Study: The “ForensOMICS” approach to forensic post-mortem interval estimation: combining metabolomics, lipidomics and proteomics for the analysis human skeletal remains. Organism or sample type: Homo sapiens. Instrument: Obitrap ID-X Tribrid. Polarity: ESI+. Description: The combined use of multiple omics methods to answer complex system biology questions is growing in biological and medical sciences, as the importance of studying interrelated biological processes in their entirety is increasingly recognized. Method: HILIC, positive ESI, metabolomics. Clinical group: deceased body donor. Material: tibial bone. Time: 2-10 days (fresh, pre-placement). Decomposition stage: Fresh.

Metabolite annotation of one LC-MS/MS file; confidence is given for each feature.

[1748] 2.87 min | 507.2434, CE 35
> 86.0962,17 = C5H12N+
> 136.0750,70 = C8H10NO+
> 137.0590,13 = C8H9O2+
> 147.1635,11
> 179.0691,38 = C10H11O3+
> 196.0960,100 = C10H14NO3+
> 197.1273,12 = C10H17N2O2+
> 223.1067,18 = C11H15N2O3+
> 265.1172,12 = C13H17N2O4+
> 283.1278,84 = C13H19N2O5+
> 307.3638,12
> 412.0350,11
> 418.8006,11
> 429.2126,14
> 453.8336,14
> 460.3214,10
> 505.5648,10
Ion C24H35N4O8+, likely [M+H]+ of C24H34N4O8; structure open.
Possible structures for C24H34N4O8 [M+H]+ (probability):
7% COC(=O)C(Cc1ccc(O)cc1)NC(=O)C(CO)NC(=O)C(CC(C)C)NC(=O)C1CCC(=O)N1 (in silico)
4% CCC(C)C(NC(=O)C1CCC(=O)N1)C(=O)NC(CO)C(=O)NC(Cc1ccc(O)cc1)C(=O)OC (in silico)
89% not listed

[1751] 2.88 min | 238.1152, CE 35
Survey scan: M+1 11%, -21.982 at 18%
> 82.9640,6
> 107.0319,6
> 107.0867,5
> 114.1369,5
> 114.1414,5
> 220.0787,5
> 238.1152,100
Unknown.

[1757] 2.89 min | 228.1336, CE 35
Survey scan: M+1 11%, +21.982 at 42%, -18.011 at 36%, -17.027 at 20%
> 57.0695,7 = C4H9+ (C6H9N3O3 lost)
> 69.0694,4 = C5H9+ (C5H9N3O3 lost)
> 70.0647,8 = C4H8N+ (C6H10N2O3 lost)
> 72.0439,9 = C3H6NO+ (C7H12N2O2 lost)
> 72.0803,73 = C4H10N+ (C6H8N2O3 lost)
> 84.0803,14 = C5H10N+ (C5H8N2O3 lost)
> 98.0595,15 = C5H8NO+ (C5H10N2O2 lost)
> 104.0867,5
> 129.1015,100 = C6H13N2O+ (C4H5NO2 lost)
> 139.0495,10 = C6H7N2O2+ (C4H11NO lost)
> 139.0859,8 = C7H11N2O+ (C3H7NO2 lost)
> 147.9980,4
> 169.0963,4 = C8H13N2O2+ (C2H5NO lost)
> 210.1227,42 = C10H16N3O2+ (H2O lost)
> 228.1341,5 = precursor
Ion C10H18N3O3+, likely [M+H]+ of C10H17N3O3; structure open. Class: Carboxylic acids and derivatives.

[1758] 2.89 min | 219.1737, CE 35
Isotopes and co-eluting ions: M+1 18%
> 69.0694,2 = C5H9+ (C10H14O lost)
> 71.9041,2
> 79.0537,2 = C6H7+ (C9H16O lost)
> 81.0693,2 = C6H9+ (C9H14O lost)
> 87.0434,2
> 105.0694,4 = C8H9+ (C7H14O lost)
> 107.0851,3 = C8H11+ (C7H12O lost)
> 119.0848,5 = C9H11+ (C6H12O lost)
> 121.1005,6 = C9H13+ (C6H10O lost)
> 133.1005,8 = C10H13+ (C5H10O lost)
> 145.1002,2 = C11H13+ (C4H10O lost)
> 161.0952,3 = C11H13O+ (C4H10 lost)
> 161.1320,4 = C12H17+ (C3H6O lost)
> 203.1420,35 = C14H19O+ (CH4 lost)
> 219.1734,100 = precursor
Ion formula C15H23O+; adduct and structure open. Class: Benzene and substituted derivatives.

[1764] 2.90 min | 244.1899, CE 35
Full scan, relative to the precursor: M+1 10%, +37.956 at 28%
> 86.0959,9 = C5H12N+ (C8H14O3 lost)
> 95.0849,6 = C7H11+ (C6H15NO3 lost)
> 130.0854,8 = C6H12NO2+ (C7H14O lost)
> 142.1219,8 = C8H16NO+ (C5H10O2 lost)
> 156.1374,9 = C9H18NO+ (C4H8O2 lost)
> 198.1842,100 = C12H24NO+ (CH2O2 lost)
> 244.1902,6 = precursor
Ion C13H26NO3+, likely [M+H]+ of C13H25NO3; structure open.

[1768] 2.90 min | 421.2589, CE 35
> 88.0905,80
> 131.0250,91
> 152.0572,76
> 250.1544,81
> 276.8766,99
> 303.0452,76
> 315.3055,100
Not annotated.

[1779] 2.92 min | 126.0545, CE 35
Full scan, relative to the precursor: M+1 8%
> 53.0382,8 = C4H5+ (C2H3NO2 lost)
> 54.0335,3 = C3H4N+ (C3H4O2 lost)
> 55.0175,1 = C3H3O+ (C3H5NO lost)
> 55.0539,3 = C4H7+ (C2HNO2 lost)
> 56.0491,5 = C3H6N+ (C3H2O2 lost)
> 57.0332,1 = C3H5O+ (C3H3NO lost)
> 68.9968,1 = C3HO2+ (C3H7N lost)
> 70.0647,3 = C4H8N+ (C2O2 lost)
> 71.0123,5 = C3H3O2+ (C3H5N lost)
> 72.0133,1
> 80.0490,3 = C5H6N+ (CH2O2 lost)
> 81.0330,6 = C5H5O+ (CH3NO lost)
> 93.9367,1
> 98.0595,2 = C5H8NO+ (CO lost)
> 108.0439,4 = C6H6NO+ (H2O lost)
> 109.0277,2 = C6H5O2+ (NH3 lost)
> 126.0544,100 = precursor
Ion formula C6H8NO2+; adduct and structure open.

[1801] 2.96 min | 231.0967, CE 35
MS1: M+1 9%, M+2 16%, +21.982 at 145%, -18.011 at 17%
> 58.0648,6 = C3H8N+ (C6H7NO5 lost)
> 68.0491,24 = C4H6N+ (C5H9NO5 lost)
> 86.0596,25 = C4H8NO+ (C5H7NO4 lost)
> 114.0544,100 = C5H8NO2+ (C4H7NO3 lost)
> 128.0699,7 = C6H10NO2+ (C3H5NO3 lost)
> 142.0492,23 = C6H8NO3+ (C3H7NO2 lost)
Ion C9H15N2O5+, likely [M+H]+ of C9H14N2O5; structure open.
Possible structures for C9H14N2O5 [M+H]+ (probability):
15% COC(=O)CNC(=O)C1CC(O)CN1C=O (in silico)
3% CC(NC(=O)C1CC(O)CN1C=O)C(=O)O (in silico)
82% not listed

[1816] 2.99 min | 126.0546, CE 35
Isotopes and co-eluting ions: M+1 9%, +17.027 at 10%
> 53.0383,8 = C4H5+ (C2H3NO2 lost)
> 54.0335,3 = C3H4N+ (C3H4O2 lost)
> 55.0175,1 = C3H3O+ (C3H5NO lost)
> 55.0539,3 = C4H7+ (C2HNO2 lost)
> 56.0491,8 = C3H6N+ (C3H2O2 lost)
> 57.0332,2 = C3H5O+ (C3H3NO lost)
> 58.0648,1
> 68.9969,1 = C3HO2+ (C3H7N lost)
> 70.0647,6 = C4H8N+ (C2O2 lost)
> 71.0123,6 = C3H3O2+ (C3H5N lost)
> 79.9657,1
> 80.0491,5 = C5H6N+ (CH2O2 lost)
> 81.0330,6 = C5H5O+ (CH3NO lost)
> 84.9593,1
> 98.0595,4 = C5H8NO+ (CO lost)
> 108.0438,4 = C6H6NO+ (H2O lost)
> 109.0279,1 = C6H5O2+ (NH3 lost)
> 126.0544,100 = precursor
Ion formula C6H8NO2+; adduct and structure open.

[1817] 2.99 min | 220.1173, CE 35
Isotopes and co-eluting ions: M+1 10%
> 56.9717,5
> 57.0695,11 = C4H9+ (C5H9NO5 lost)
> 67.0539,9 = C5H7+ (C4H11NO5 lost)
> 70.0284,8 = C3H4NO+ (C6H14O4 lost)
> 72.0440,7 = C3H6NO+ (C6H12O4 lost)
> 85.0644,13 = C5H9O+ (C4H9NO4 lost)
> 90.0545,100 = C3H8NO2+ (C6H10O3 lost)
> 95.0486,15 = C6H7O+ (C3H11NO4 lost)
> 98.0231,16 = C4H4NO2+ (C5H14O3 lost)
> 110.9970,6
> 113.0591,6 = C6H9O2+ (C3H9NO3 lost)
> 116.0336,18 = C4H6NO3+ (*C(=O)NCCC(=O)O)
> 124.0752,28 = C7H10NO+ (C2H8O4 lost)
> 142.0855,7 = C7H12NO2+ (C2H6O3 lost)
> 160.0960,6 = C7H14NO3+ (*CNC(=O)C(O)C(C)(C)CO)
> 184.0961,25 = C9H14NO3+ (2 H2O lost)
> 202.1067,40 = C9H16NO4+ (H2O lost)
> 220.1169,21 = precursor
[M+H]+, C9H17NO5, O=C(NCCC(=O)O)C(O)C(C)(C)CO, pantothenic acid [level 2]

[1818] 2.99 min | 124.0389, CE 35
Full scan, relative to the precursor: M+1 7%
> 53.0383,5 = C4H5+ (C2HNO2 lost)
> 68.0491,3 = C4H6N+ (C2O2 lost)
> 73.9735,2
> 78.0334,4 = C5H4N+ (CH2O2 lost)
> 80.0491,40 = C5H6N+ (CO2 lost)
> 83.0599,3
> 96.0439,39 = C5H6NO+ (CO lost)
> 112.0388,4
> 112.9823,2
> 116.1025,2
> 124.0387,100 = precursor
Neutral formula C6H5NO2 ([M+H]+); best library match nicotinic acid, SMILES c1ccc(C(=O)O)cn1. The spectrum does not separate it from Isonicotinic acid (O=C(O)c1ccncc1).

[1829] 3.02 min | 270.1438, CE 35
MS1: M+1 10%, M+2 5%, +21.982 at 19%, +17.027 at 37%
> 70.0647,18 = C4H8N+
> 82.0647,26 = C5H8N+ (C7H12N2O4 lost)
> 86.0959,100 = C5H12N+ (C7H8N2O4 lost)
> 91.0868,11 = C3H11N2O+ (C9H9NO3 lost)
> 94.8708,10
> 139.0859,99 = C7H11N2O+ (C5H9NO3 lost)
> 139.1221,12 = C8H15N2+ (C4H5NO4 lost)
> 150.8395,10
> 157.1331,12 = C8H17N2O+ (C4H3NO3 lost)
> 167.0807,42 = C8H11N2O2+ (C4H9NO2 lost)
> 171.1120,13 = C8H15N2O2+ (C4H5NO2 lost)
Ion formula probably C12H20N3O4+.

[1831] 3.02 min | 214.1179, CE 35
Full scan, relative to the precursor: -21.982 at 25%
> 59.0488,80 = C3H7O+ (C6H9N3O2 lost)
> 69.9873,8
> 83.9583,8
> 84.0805,12 = C5H10N+ (C4H6N2O3 lost)
> 101.0592,100 = C5H9O2+ (C4H7N3O lost)
> 106.8829,7
> 111.0547,9 = C5H7N2O+ (C4H9NO2 lost)
> 130.9742,8
> 154.0968,59 = C7H12N3O+ (C2H4O2 lost)
> 178.8590,9
> 182.0917,65 = C8H12N3O2+ (CH4O lost)
> 185.9696,8
> 214.1179,79 = precursor
Ion C9H16N3O3+, likely [M+H]+ of C9H15N3O3; structure open.

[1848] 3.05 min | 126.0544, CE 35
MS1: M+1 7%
> 53.0383,9 = C4H5+ (C2H3NO2 lost)
> 54.0335,4 = C3H4N+ (C3H4O2 lost)
> 55.0176,1 = C3H3O+ (C3H5NO lost)
> 55.0538,3 = C4H7+ (C2HNO2 lost)
> 56.0492,6 = C3H6N+ (C3H2O2 lost)
> 57.0332,2 = C3H5O+ (C3H3NO lost)
> 58.0648,1
> 59.0526,1
> 68.9968,1 = C3HO2+ (C3H7N lost)
> 70.0648,9 = C4H8N+ (C2O2 lost)
> 71.0124,7 = C3H3O2+ (C3H5N lost)
> 73.9864,1
> 80.0491,5 = C5H6N+ (CH2O2 lost)
> 81.0331,7 = C5H5O+ (CH3NO lost)
> 98.0596,5 = C5H8NO+ (CO lost)
> 108.0439,5 = C6H6NO+ (H2O lost)
> 109.0278,3 = C6H5O2+ (NH3 lost)
> 126.0544,100 = precursor
Ion formula C6H8NO2+; adduct and structure open.

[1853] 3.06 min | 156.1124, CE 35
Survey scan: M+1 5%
> 58.0648,15 = C3H8N+ (C4H6N2O lost)
> 84.0804,4 = C5H10N+ (C2H4N2O lost)
> 85.0755,15 = C4H9N2+ (C3H5NO lost)
> 111.0912,11 = C6H11N2+ (CH3NO lost)
> 128.1177,4 = C6H14N3+ (CO lost)
> 136.9298,5
> 156.1125,100 = precursor
Ion formula C7H14N3O+; adduct and structure open.

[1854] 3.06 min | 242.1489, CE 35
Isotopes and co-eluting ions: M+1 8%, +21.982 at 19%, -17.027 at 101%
> 70.0648,15 = C4H8N+ (C7H12N2O3 lost)
> 84.0439,75 = C4H6NO+ (C7H14N2O2 lost)
> 86.0960,100 = C5H12N+ (C6H8N2O3 lost)
> 88.0751,20 = C4H10NO+ (C7H10N2O2 lost)
> 121.1149,6
> 127.0496,18 = C5H7N2O2+ (C6H13NO lost)
> 141.0652,7 = C6H9N2O2+ (C5H11NO lost)
> 145.0178,6
> 197.1276,60 = C10H17N2O2+ (CH3NO lost)
> 228.1645,7
Ion formula C11H20N3O3+; adduct and structure open.

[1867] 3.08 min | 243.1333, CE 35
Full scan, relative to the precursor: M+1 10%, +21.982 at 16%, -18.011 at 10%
> 56.0491,4 = C3H6N+ (C8H13NO4 lost)
> 70.0647,19 = C4H8N+ (C7H11NO4 lost)
> 84.0440,88 = C4H6NO+ (C7H13NO3 lost)
> 86.0960,100 = C5H12N+ (C6H7NO4 lost)
> 129.0651,5 = C5H9N2O2+ (C6H10O2 lost)
> 132.1013,50 = C6H14NO2+ (C5H5NO2 lost)
> 141.0652,6
> 197.1277,38 = C10H17N2O2+ (CH2O2 lost)
> 243.1327,6 = precursor
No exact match. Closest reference: Pyroglutamylvaline, CC(C)C(NC(=O)C1CCC(=O)N1)C(=O)O ([M+H]+ 229.1183), shifted by +14.0157 (+CH2). 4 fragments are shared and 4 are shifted. Formula C11H18N2O4, [M+H]+. Reads as one more CH2 (methylated form or homolog). The link is tentative.

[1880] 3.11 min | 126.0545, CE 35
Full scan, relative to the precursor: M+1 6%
> 53.0383,8 = C4H5+ (C2H3NO2 lost)
> 54.0336,3 = C3H4N+ (C3H4O2 lost)
> 55.0175,2 = C3H3O+ (C3H5NO lost)
> 55.0539,2 = C4H7+ (C2HNO2 lost)
> 56.0492,5 = C3H6N+ (C3H2O2 lost)
> 57.0331,2 = C3H5O+ (C3H3NO lost)
> 58.0648,1
> 68.9968,2 = C3HO2+ (C3H7N lost)
> 70.0358,1
> 70.0648,5 = C4H8N+ (C2O2 lost)
> 71.0105,1
> 71.0124,5 = C3H3O2+ (C3H5N lost)
> 80.0490,4 = C5H6N+ (CH2O2 lost)
> 81.0331,6 = C5H5O+ (CH3NO lost)
> 98.0596,2 = C5H8NO+ (CO lost)
> 108.0439,8 = C6H6NO+ (H2O lost)
> 109.0279,3 = C6H5O2+ (NH3 lost)
> 126.0544,100 = precursor
Ion formula C6H8NO2+; adduct and structure open. May be an in-source fragment.

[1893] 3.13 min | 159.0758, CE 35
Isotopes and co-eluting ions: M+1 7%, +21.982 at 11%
> 55.0175,42 = C3H3O+ (C3H8N2O2 lost)
> 55.0539,31 = C4H7+ (C2H4N2O3 lost)
> 56.0491,43 = C3H6N+ (C3H5NO3 lost)
> 70.0647,23 = C4H8N+ (C2H3NO3 lost)
> 98.0595,100 = C5H8NO+ (CH3NO2 lost)
> 100.0388,5 = C4H6NO2+ (C2H5NO lost)
> 100.0751,10 = C5H10NO+ (CHNO2 lost)
> 115.0860,6 = C5H11N2O+ (CO2 lost)
Ion formula C6H11N2O3+; adduct and structure open.

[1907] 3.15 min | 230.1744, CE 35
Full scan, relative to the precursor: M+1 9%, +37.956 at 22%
> 55.0540,7 = C4H7+ (C8H17NO3 lost)
> 70.0648,8 = C4H8N+ (C8H16O3 lost)
> 71.0726,5
> 72.0804,14 = C4H10N+ (C8H14O3 lost)
> 82.0647,6 = C5H8N+ (C7H16O3 lost)
> 84.0804,6 = C5H10N+ (C7H14O3 lost)
> 86.0596,17 = C4H8NO+ (C8H16O2 lost)
> 86.0959,5 = C5H12N+ (C7H12O3 lost)
> 88.0753,13 = C4H10NO+ (C8H14O2 lost)
> 115.0497,5
> 116.0698,4 = C5H10NO2+ (C7H14O lost)
> 166.1583,12 = C11H20N+ (CH2O2 + H2O lost)
> 184.1688,100 = C11H22NO+ (CH2O2 lost)
> 230.1750,8 = precursor
Ion C12H24NO3+, likely [M+H]+ of C12H23NO3; structure open.

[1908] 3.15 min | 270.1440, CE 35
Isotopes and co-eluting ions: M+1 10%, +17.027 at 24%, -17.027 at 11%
> 56.0492,9 = C3H6N+
> 63.0420,7
> 69.0696,8 = C5H9+
> 70.0647,29 = C4H8N+
> 71.0681,9
> 72.0804,24 = C4H10N+ (C8H10N2O4 lost)
> 86.0597,7 = C4H8NO+ (C8H12N2O3 lost)
> 86.0960,100 = C5H12N+ (C7H8N2O4 lost)
> 107.0260,6
> 114.0544,9 = C5H8NO2+ (C7H12N2O2 lost)
> 139.0863,9 = C7H11N2O+ (C5H9NO3 lost)
> 167.0812,7 = C8H11N2O2+ (C4H9NO2 lost)
> 171.1122,18 = C8H15N2O2+ (C4H5NO2 lost)
> 197.0900,6
> 199.0707,12 = C8H11N2O4+ (C4H9N lost)
> 270.1447,8 = precursor
Ion formula probably C12H20N3O4+.

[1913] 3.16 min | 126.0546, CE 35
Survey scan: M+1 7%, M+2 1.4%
> 53.0383,11 = C4H5+ (C2H3NO2 lost)
> 54.0335,4 = C3H4N+ (C3H4O2 lost)
> 55.0175,3 = C3H3O+ (C3H5NO lost)
> 55.0539,5 = C4H7+ (C2HNO2 lost)
> 56.0492,7 = C3H6N+ (C3H2O2 lost)
> 57.0331,2 = C3H5O+ (C3H3NO lost)
> 58.0284,1 = C2H4NO+ (C4H4O lost)
> 63.0947,1
> 68.9968,2 = C3HO2+ (C3H7N lost)
> 70.0647,6 = C4H8N+ (C2O2 lost)
> 71.0124,6 = C3H3O2+ (C3H5N lost)
> 80.0490,5 = C5H6N+ (CH2O2 lost)
> 81.0331,6 = C5H5O+ (CH3NO lost)
> 98.0595,4 = C5H8NO+ (CO lost)
> 108.0438,9 = C6H6NO+ (H2O lost)
> 109.0279,3 = C6H5O2+ (NH3 lost)
> 115.8635,1
> 126.0544,100 = precursor
Ion formula C6H8NO2+; adduct and structure open. May be an in-source fragment.

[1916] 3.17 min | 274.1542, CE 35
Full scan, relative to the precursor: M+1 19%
> 81.0441,8 = C4H5N2+ (C11H15NO2 lost)
> 95.0599,8 = C5H7N2+ (C10H13NO2 lost)
> 109.0750,3 = C6H9N2+ (C9H11NO2 lost)
> 121.0763,3 = C7H9N2+ (C8H11NO2 lost)
> 150.1272,4 = C10H16N+ (C5H4N2O2 lost)
> 158.0706,3 = C9H8N3+ (C6H12O2 lost)
> 159.0780,5 = C9H9N3+•
> 160.0863,3 = C9H10N3+ (C6H10O2 lost)
> 172.0860,3 = C10H10N3+ (C5H10O2 lost)
> 173.0945,3 = C12H13O+ (C3H7N3O lost)
> 174.1013,7 = C10H12N3+ (C5H8O2 lost)
> 220.7554,3
> 220.9260,3
> 230.1641,17 = C14H20N3+ (CO2 lost)
> 240.0544,3
> 261.2005,3
> 274.1539,100 = precursor
Ion formula C15H20N3O2+; adduct and structure open.

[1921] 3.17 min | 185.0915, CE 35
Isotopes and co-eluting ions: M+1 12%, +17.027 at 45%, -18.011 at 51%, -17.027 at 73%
> 55.0539,24 = C4H7+ (C4H6N2O3 lost)
> 68.0491,11 = C4H6N+ (C4H7NO3 lost)
> 72.0804,100 = C4H10N+ (C4H3NO3 lost)
> 81.0691,8 = C6H9+ (C2H4N2O3 lost)
> 82.0648,13 = C5H8N+ (C3H5NO3 lost)
> 84.0805,9 = C5H10N+ (C3H3NO3 lost)
> 96.0802,10 = C6H10N+ (C2H3NO3 lost)
> 98.0596,10 = C5H8NO+ (C3H5NO2 lost)
> 100.0751,76 = C5H10NO+ (C3H3NO2 lost)
> 110.1131,8
> 111.0913,15 = C6H11N2+ (C2H2O3 lost)
> 116.9712,20
> 117.9790,16
> 128.0702,9 = C6H10NO2+ (C2H3NO lost)
> 129.1291,8
> 139.0858,14 = C7H11N2O+ (CH2O2 lost)
> 167.0808,21 = C8H11N2O2+ (H2O lost)
Ion formula C8H13N2O3+; adduct and structure open.

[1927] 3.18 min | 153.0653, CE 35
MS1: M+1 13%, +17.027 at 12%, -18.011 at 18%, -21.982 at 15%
> 70.0647,20 = C4H8N+ (C3HNO2 lost)
> 91.0538,16
> 92.0575,14
> 110.0595,24 = C6H8NO+ (HNCO lost)
> 111.0548,23 = C5H7N2O+ (C2H2O lost)
> 126.0544,18 = C6H8NO2+ (HCN lost)
> 153.0653,100 = precursor
Ion formula C7H9N2O2+; adduct and structure open.

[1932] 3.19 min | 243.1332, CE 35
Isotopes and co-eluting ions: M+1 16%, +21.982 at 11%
> 56.0492,12 = C3H6N+ (C8H13NO4 lost)
> 70.0647,5 = C4H8N+ (C7H11NO4 lost)
> 84.0440,98 = C4H6NO+ (C7H13NO3 lost)
> 86.0598,5 = C4H8NO+ (C7H11NO3 lost)
> 86.0960,100 = C5H12N+ (C6H7NO4 lost)
> 127.0499,7 = C5H7N2O2+ (C6H12O2 lost)
> 129.0653,6 = C5H9N2O2+ (C6H10O2 lost)
> 132.1014,33 = C6H14NO2+ (C5H5NO2 lost)
> 197.1277,36 = C10H17N2O2+ (CH2O2 lost)
> 198.0855,5
> 243.1338,4 = precursor
Ion formula C11H19N2O4+; adduct and structure open. Class: Carboxylic acids and derivatives.

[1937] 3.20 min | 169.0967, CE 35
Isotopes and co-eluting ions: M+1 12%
> 55.0539,5 = C4H7+ (C4H6N2O2 lost)
> 82.0647,18 = C5H8N+ (C3H5NO2 lost)
> 99.0912,100 = C5H11N2+ (C3H2O2 lost)
> 100.0752,12 = C5H10NO+ (C3H3NO lost)
> 141.1016,7 = C7H13N2O+ (CO lost)
> 169.0965,60 = precursor
Ion formula C8H13N2O2+; adduct and structure open.

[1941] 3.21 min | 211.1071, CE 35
> 53.0244,18
> 53.9441,14
> 70.0647,100 = C4H8N+ (C6H7NO3 lost)
> 98.0595,65 = C5H8NO+ (C5H7NO2 lost)
> 112.0752,27 = C6H10NO+ (C4H5NO2 lost)
> 134.0337,14
> 211.1064,57 = precursor
Ion formula C10H15N2O3+; adduct and structure open.

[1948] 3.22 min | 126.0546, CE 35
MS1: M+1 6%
> 53.0383,11 = C4H5+ (C2H3NO2 lost)
> 54.0335,3 = C3H4N+ (C3H4O2 lost)
> 55.0176,2 = C3H3O+ (C3H5NO lost)
> 55.0539,3 = C4H7+ (C2HNO2 lost)
> 56.0492,6 = C3H6N+ (C3H2O2 lost)
> 57.0332,2 = C3H5O+ (C3H3NO lost)
> 58.0648,1
> 68.9968,2 = C3HO2+ (C3H7N lost)
> 70.0647,6 = C4H8N+ (C2O2 lost)
> 71.0123,6 = C3H3O2+ (C3H5N lost)
> 80.0491,4 = C5H6N+ (CH2O2 lost)
> 81.0331,6 = C5H5O+ (CH3NO lost)
> 84.9595,1
> 96.0439,1 = C5H6NO+ (CH2O lost)
> 98.0596,4 = C5H8NO+ (CO lost)
> 108.0438,5 = C6H6NO+ (H2O lost)
> 109.0280,2 = C6H5O2+ (NH3 lost)
> 126.0544,100 = precursor
Ion formula C6H8NO2+; adduct and structure open.
